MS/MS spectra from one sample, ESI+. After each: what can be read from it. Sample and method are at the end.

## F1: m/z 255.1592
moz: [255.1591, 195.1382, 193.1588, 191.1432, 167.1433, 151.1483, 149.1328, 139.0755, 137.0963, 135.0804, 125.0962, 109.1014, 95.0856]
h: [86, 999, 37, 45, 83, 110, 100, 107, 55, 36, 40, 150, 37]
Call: The ion is C14H23O4+. tR 4.2 min.
Peak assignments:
109.1014 C8H13+
125.0962 C8H13O+
137.0963 C9H13O+
139.0755 C8H11O2+
149.1328 C11H17+
151.1483 C11H19+
167.1433 C11H19O+
191.1432 C13H19O+
195.1382 C12H19O2+
255.1591 precursor

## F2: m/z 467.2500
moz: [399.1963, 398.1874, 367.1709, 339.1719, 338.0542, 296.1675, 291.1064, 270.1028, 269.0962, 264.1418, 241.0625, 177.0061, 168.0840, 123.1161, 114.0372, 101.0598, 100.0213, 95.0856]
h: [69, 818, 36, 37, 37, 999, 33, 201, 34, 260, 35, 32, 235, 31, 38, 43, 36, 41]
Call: No annotation. tR 4.3 min.

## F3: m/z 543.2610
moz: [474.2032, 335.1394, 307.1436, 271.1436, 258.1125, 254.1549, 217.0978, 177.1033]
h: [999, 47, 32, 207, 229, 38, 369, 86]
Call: Not annotated. tR 4.3 min.

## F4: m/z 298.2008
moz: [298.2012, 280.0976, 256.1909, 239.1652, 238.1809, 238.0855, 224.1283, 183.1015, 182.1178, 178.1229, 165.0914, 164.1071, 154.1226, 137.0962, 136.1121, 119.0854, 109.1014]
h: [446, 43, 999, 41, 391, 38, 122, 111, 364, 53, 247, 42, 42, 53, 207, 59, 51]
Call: Ion formula probably C16H28NO4+. tR 4.2 min.
Peak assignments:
109.1014 C8H13+
119.0854 C9H11+
136.1121 C9H14N+
137.0962 C9H13O+
154.1226 C9H16NO+
164.1071 C10H14NO+
165.0914 C10H13O2+
178.1229 C11H16NO+
182.1178 C10H16NO2+
183.1015 C10H15O3+
224.1283 C12H18NO3+
238.1809 C14H24NO2+
239.1652 C14H23O3+
256.1909 C14H26NO3+
298.2012 precursor

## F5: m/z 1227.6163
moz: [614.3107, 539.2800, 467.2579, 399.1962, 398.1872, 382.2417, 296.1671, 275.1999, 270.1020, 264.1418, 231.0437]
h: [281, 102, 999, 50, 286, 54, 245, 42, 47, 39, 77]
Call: Unknown. tR 4.3 min.

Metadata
Sample origin: Zea mays, Bacillus subtilis
Acquired on: Q-Exactive
Preparation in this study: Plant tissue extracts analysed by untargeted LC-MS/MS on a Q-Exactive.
Run details: material: sprout; time: time point T4
Dataset: Corn Time Laps II
Tags: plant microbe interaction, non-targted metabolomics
